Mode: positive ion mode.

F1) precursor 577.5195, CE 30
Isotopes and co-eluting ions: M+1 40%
  95.0861;999 "C7H11+"
  577.5209;970 "C37H69O4+ (precursor)"
  57.0709;792 "C4H9+"
  83.0864;783 "C6H11+"
  109.1016;572 "C8H13+"
  71.0864;561 "C5H11+"
  69.0709;514 "C5H9+"
  81.0707;512 "C6H9+"
  85.1021;377 "C6H13+"
  97.1018;359 "C7H13+"
  121.1018;286 "C9H13+"
  67.0550;272 "C5H7+"
  265.2524;263
  55.0551;263 "C4H7+"
ID: Ion formula C37H69O4+; adduct and structure open. Likely class: Glycerolipids. (p = 1.00). Elutes at 2.6 min.

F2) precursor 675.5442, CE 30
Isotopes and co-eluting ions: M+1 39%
  184.0735;999 "C5H15NO4P+"
  86.0970;70 "C5H12N+"
  92.1023;48
  59.0613;37
  124.9998;29
ID: Level 3: SM 32:1;O2 | C37H75N2O6P | [M+H]+. Elutes at 2.6 min.

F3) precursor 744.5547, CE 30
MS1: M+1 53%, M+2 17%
  184.0735;999 "C5H15NO4P+"
  86.0972;90 "C5H12N+"
  125.0002;35
ID: Ion formula C41H79NO8P+; adduct and structure open. Likely class: Glycerophospholipids. (p = 1.00). Elutes at 2.7 min.

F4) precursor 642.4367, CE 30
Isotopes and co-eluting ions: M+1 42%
  91.0550;999 "C7H7+"
  129.0551;184 "C6H9O3+"
  105.0341;144 "C7H5O+"
  111.0449;136 "C6H7O2+"
  83.0498;73 "C5H7O+"
  69.0343;57 "C4H5O+"
  81.0344;45 "C5H5O+"
  81.0704;42 "C6H9+"
  267.2680;36
  92.1054;31
  85.0294;30
  57.0707;28
  95.0861;25
  71.0498;25
ID: C38H60NO7+; most likely C38H56O7 as [M+NH4]+. No structure assigned. (p = 0.91). Elutes at 2.7 min.

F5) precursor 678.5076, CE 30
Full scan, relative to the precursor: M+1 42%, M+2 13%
  184.0736;999 "C5H15NO4P+"
  92.1054;108
  86.0972;84 "C5H12N+"
  117.1214;41
  358.0181;38
  112.0510;34
  63.0870;27
ID: PC 28:0, C36H72NO8P, [M+H]+; phosphatidylcholine by its class-specific fragments. Elutes at 2.7 min.

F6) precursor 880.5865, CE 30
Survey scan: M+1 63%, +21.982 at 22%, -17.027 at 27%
  184.0734;999 "C9H12O4+•"
  92.1047;477
  603.5341;270
  797.4031;157
  386.2050;155
  67.0158;149
  86.0970;148 "C5H12N+"
  92.0953;144
  148.1707;122
ID: [M+H]+ of PC 44:11, C52H82NO8P (rule-based lipid annotation). Elutes at 2.7 min.

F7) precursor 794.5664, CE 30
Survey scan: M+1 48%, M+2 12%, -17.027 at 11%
  184.0735;999 "C5H15NO4P+"
  86.0972;83 "C5H12N+"
  125.0000;45 "C2H6O4P+"
  605.5488;27
  92.1045;24
ID: Ion formula C45H81NO8P+; adduct and structure open. Likely class: Glycerophospholipids. (p = 1.00). Elutes at 2.7 min.

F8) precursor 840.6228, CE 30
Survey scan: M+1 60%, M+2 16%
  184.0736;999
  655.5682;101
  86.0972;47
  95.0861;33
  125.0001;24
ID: Unassigned. Elutes at 2.7 min.

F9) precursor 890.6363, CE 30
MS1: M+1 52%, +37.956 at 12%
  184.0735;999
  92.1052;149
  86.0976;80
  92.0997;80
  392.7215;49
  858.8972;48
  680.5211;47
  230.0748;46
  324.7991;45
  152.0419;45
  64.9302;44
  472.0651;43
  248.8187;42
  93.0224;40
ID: No annotation. Elutes at 2.7 min.

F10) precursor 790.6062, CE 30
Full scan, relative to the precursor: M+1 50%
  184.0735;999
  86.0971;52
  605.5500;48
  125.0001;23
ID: No annotation. Elutes at 2.7 min.

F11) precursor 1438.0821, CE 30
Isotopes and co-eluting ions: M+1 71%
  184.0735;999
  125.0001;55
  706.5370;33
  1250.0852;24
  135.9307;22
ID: Unknown. Elutes at 2.7 min.

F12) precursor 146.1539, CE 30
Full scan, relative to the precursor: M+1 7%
  146.1541;999 "C8H20NO+ (precursor)"
  104.1076;527 "C5H14NO+"
  86.0972;495 "C5H12N+"
  100.1127;354 "C6H14N+"
  58.0661;246 "C3H8N+"
  92.1022;59
  128.1437;53 "C8H18N+"
  62.0609;35 "C2H8NO+"
  129.1513;29
  128.1071;25
  114.1282;24 "C7H16N+"
  72.0813;16
ID: C8H20NO+; most likely C8H19NO as [M+H]+. No structure assigned. Likely class: Organonitrogen compounds. (p = 0.90). Elutes at 2.8 min.
Chance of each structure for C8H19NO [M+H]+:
- N-ethyl-N-propylpropan-1-amine oxide, CCC[N+]([O-])(CC)CCC: 0.31
- CCCC[N+](C)([O-])CCC (in silico): 0.06
- none of these: 0.63

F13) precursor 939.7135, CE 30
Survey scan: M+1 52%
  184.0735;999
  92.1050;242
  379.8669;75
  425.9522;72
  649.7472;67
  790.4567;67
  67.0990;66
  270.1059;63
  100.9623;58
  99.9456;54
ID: Unassigned. Elutes at 2.8 min.

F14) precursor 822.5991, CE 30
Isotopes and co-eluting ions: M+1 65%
  184.0736;999 "C5H15NO4P+"
  86.0969;90 "C5H12N+"
  92.1050;35
  125.0006;29
  185.0776;25
  60.0816;23
ID: Ion formula C47H85NO8P+; adduct and structure open. Likely class: Glycerophospholipids. (p = 0.99). Elutes at 2.8 min.

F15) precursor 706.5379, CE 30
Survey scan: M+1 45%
  184.0735;999 "C5H15NO4P+"
  86.0972;75 "C5H12N+"
  125.0001;31
ID: Lipid: PC 30:0 (C38H76NO8P, [M+H]+). Elutes at 2.8 min.

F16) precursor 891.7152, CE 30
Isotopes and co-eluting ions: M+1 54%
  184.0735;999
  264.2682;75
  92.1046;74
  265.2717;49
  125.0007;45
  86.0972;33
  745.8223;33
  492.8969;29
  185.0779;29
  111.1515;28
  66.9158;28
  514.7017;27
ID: No confident match or formula. Elutes at 2.8 min.

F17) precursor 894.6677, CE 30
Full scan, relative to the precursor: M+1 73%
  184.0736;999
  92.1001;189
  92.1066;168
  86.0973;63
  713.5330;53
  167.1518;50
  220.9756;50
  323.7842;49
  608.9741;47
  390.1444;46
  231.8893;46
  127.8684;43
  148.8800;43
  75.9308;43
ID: Unknown. Elutes at 2.9 min.

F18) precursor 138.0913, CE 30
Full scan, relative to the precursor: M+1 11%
  138.0916;999 "C8H12NO+ (precursor)"
  96.0818;16 "C6H10N+"
  110.0969;16 "C7H12N+"
  120.0814;8 "C8H10N+"
  117.9372;7
  56.9513;6
ID: C8H12NO+; most likely C8H11NO as [M+H]+. No structure assigned. (p = 0.71). Elutes at 2.9 min.
Chance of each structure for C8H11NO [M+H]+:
- 1,2,3,4,5,6-hexahydro-7H-cyclopenta[b]pyridin-7-one, O=C1CCC2=C1NCCC2: 0.35
- 6-ethylidene-5-methylidenepiperidin-2-one, C=C1CCC(=O)NC1=CC: 0.03
- none of these: 0.62

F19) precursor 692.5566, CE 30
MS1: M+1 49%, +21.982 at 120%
  184.0735;999 "C5H15NO4P+"
  551.5024;213
  92.1030;208
  57.0707;80 "C4H9+"
  271.7105;64
  129.1547;61
  173.9307;60
  169.9770;60
  140.0920;57
  71.0865;56 "C5H11+"
ID: Lipid: PC O-30:0 (C38H78NO7P, [M+H]+). Elutes at 2.9 min.

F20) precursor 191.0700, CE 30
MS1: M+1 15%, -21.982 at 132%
  149.0236;999 "C8H5O3+"
  121.0286;41 "C7H5O2+"
  135.0806;29
  135.1170;26
  121.1026;24
ID: Ion formula C11H11O3+; adduct and structure open. (p = 0.96). Elutes at 2.9 min.
Chance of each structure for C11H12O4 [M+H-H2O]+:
- 2-propoxycarbonylbenzoic acid, CCCOC(=O)c1ccccc1C(=O)O: 0.24
- none of these: 0.76

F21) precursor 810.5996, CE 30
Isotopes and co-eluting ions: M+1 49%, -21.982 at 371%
  184.0735;999 "C5H15NO4P+"
  86.0971;89 "C5H12N+"
  125.0001;33
  60.0817;21
ID: C46H85NO8P+; most likely C46H84NO8P as [M+H]+. No structure assigned. Likely class: Glycerophospholipids. (p = 0.93). Elutes at 3.0 min.

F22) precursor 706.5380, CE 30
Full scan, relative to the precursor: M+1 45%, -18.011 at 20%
  184.0734;999 "C5H15NO4P+"
  86.0971;70 "C5H12N+"
  92.1054;46
  125.0002;36
  92.0997;31
  565.5148;25
ID: Fragments are those of a phosphatidylcholine. Mass fits PC 30:0, C38H76NO8P, as [M+H]+. Elutes at 3.0 min.

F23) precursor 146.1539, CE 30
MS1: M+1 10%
  146.1541;999 "C8H20NO+ (precursor)"
  86.0971;515 "C5H12N+"
  104.1075;467 "C5H14NO+"
  100.1127;302 "C6H14N+"
  58.0661;206 "C3H8N+"
  128.1435;48 "C8H18N+"
  62.0608;41 "C2H8NO+"
  114.1284;25 "C7H16N+"
  129.1510;23
  90.0921;23 "C4H12NO+"
  128.1076;21
  72.0817;13
  72.0453;11
ID: C8H20NO+; most likely C8H19NO as [M+H]+. No structure assigned. Likely class: Organonitrogen compounds. (p = 0.90). Elutes at 3.0 min.
Chance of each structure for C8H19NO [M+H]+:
- N-ethyl-N-propylpropan-1-amine oxide, CCC[N+]([O-])(CC)CCC: 0.31
- CCCC[N+](C)([O-])CCC (in silico): 0.06
- none of these: 0.63

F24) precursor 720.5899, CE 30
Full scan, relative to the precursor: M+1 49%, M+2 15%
  184.0735;999 "C5H15NO4P+"
  579.5348;95
  86.0972;64 "C5H12N+"
  71.0864;33
  92.1036;32
  125.0001;28
  57.0707;25
  81.0706;22
  60.0817;21
  95.0862;21
ID: [M+H]+ of PC O-32:0, C40H82NO7P (rule-based lipid annotation). Sum composition; the individual chains are not resolved. Elutes at 3.0 min.

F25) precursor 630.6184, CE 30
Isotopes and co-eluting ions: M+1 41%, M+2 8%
  264.2688;999 "C18H34N+"
  282.2789;140
  92.1056;122
  262.2527;111
  92.0995;81
  252.2693;58 "C17H34N+"
  446.1685;43
  396.0229;43
  140.8578;41
  253.9094;39
  404.9437;39
  59.0611;38
  60.0451;32
ID: Head-group and chain ions give ceramide: Cer 18:1;O2/24:1, C42H81NO3, [M+H-H2O]+. Elutes at 3.1 min.

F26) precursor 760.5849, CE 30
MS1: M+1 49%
  184.0734;999 "C5H15NO4P+"
  86.0971;73 "C5H12N+"
  125.0002;31
ID: Lipid: PC 34:1 (C42H82NO8P, [M+H]+). Elutes at 3.1 min.

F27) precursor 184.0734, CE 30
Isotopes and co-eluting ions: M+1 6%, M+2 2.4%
  184.0735;999 "C5H15NO4P+ (precursor)"
  86.0971;363 "C5H12N+"
  125.0000;238 "C2H6O4P+"
  119.0190;111
  60.0817;83 "C3H10N+"
  92.1007;70
  92.1063;68
  124.0839;52
  142.0346;51
  101.0090;42
  181.1322;40
  103.9544;35
  90.8908;30
ID: Ion formula C5H15NO4P+; adduct and structure open. Possibly formed in the source. (p = 1.00). Elutes at 3.1 min.

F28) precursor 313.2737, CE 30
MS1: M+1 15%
  313.2742;999 "C19H37O3+ (precursor)"
  57.0709;763 "C4H9+"
  71.0864;621 "C5H11+"
  85.1019;399 "C6H13+"
  95.0862;377 "C7H11+"
  81.0707;266 "C6H9+"
  57.0345;218 "C3H5O+"
  109.1018;211 "C8H13+"
  83.0861;189 "C6H11+"
  92.1034;167
  97.1019;135 "C7H13+"
  257.2481;125 "C16H33O2+"
  67.0551;123 "C5H7+"
  69.0707;119 "C5H9+"
ID: Ion formula C19H37O3+; adduct and structure open. Likely class: Glycerolipids. Possibly formed in the source. (p = 1.00). Elutes at 3.1 min.

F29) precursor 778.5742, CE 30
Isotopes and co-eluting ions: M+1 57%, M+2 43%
  184.0735;999 "C5H15NO4P+"
  387.2890;820
  93.0706;339 "C7H9+"
  67.0551;333 "C5H7+"
  81.0708;312 "C6H9+"
  392.2914;301
  79.0550;269 "C6H7+"
  95.0861;262 "C7H11+"
  91.0549;232 "C7H7+"
  294.3152;198
  121.1015;193 "C9H13+"
  185.0768;192
  119.0863;177 "C9H11+"
  92.1026;174
ID: Ion formula C45H81NO7P+; adduct and structure open. Likely class: Glycerophospholipids. (p = 1.00). Elutes at 3.1 min.

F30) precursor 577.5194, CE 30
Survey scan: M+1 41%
  577.5204;999 "C37H69O4+ (precursor)"
  95.0862;827 "C7H11+"
  57.0708;810 "C4H9+"
  71.0864;641 "C5H11+"
  69.0708;590 "C5H9+"
  81.0707;559 "C6H9+"
  83.0861;531 "C6H11+"
  85.1019;493 "C6H13+"
  109.1017;480 "C8H13+"
  121.1015;457 "C9H13+"
  123.1170;403 "C9H15+"
  97.1017;382 "C7H13+"
  59.0613;380
  67.0550;309 "C5H7+"
ID: Ion formula C37H69O4+; adduct and structure open. Likely class: Glycerolipids. (p = 1.00). Elutes at 3.1 min.

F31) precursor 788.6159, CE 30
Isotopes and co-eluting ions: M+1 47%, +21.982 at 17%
  184.0734;999 "C5H15NO4P+"
  86.0972;89 "C5H12N+"
  185.0770;44
  125.0000;39
ID: PC 36:1, C44H86NO8P, [M+H]+; phosphatidylcholine by its class-specific fragments. Elutes at 3.1 min.

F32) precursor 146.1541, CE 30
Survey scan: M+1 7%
  146.1541;999 "C8H20NO+ (precursor)"
  86.0971;511 "C5H12N+"
  104.1075;481 "C5H14NO+"
  100.1126;319 "C6H14N+"
  58.0661;198 "C3H8N+"
  92.1035;41
  128.1435;40 "C8H18N+"
  62.0609;32 "C2H8NO+"
  90.0918;23 "C4H12NO+"
  129.1512;23
  114.1283;17
  72.0815;15
  128.1076;13
ID: C8H20NO+; most likely C8H19NO as [M+H]+. No structure assigned. Likely class: Organonitrogen compounds. (p = 0.90). Elutes at 3.2 min.
Chance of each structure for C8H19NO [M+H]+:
- N-ethyl-N-propylpropan-1-amine oxide, CCC[N+]([O-])(CC)CCC: 0.31
- CCCC[N+](C)([O-])CCC (in silico): 0.06
- none of these: 0.63

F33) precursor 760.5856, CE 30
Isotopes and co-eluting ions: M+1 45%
  184.0735;999 "C5H15NO4P+"
  86.0972;82 "C5H12N+"
  125.0000;42 "C2H6O4P+"
  60.0817;25
ID: Lipid: PC 34:1 (C42H82NO8P, [M+H]+). Sum composition; the individual chains are not resolved. Elutes at 3.2 min.

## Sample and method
Species: Homo sapiens
Acquired on: Thermo Q Exactive Orbitrap
Material: melanoma cells
Method: positive ion mode, C18 reversed phase
Strain: A375
Extract: methanol
This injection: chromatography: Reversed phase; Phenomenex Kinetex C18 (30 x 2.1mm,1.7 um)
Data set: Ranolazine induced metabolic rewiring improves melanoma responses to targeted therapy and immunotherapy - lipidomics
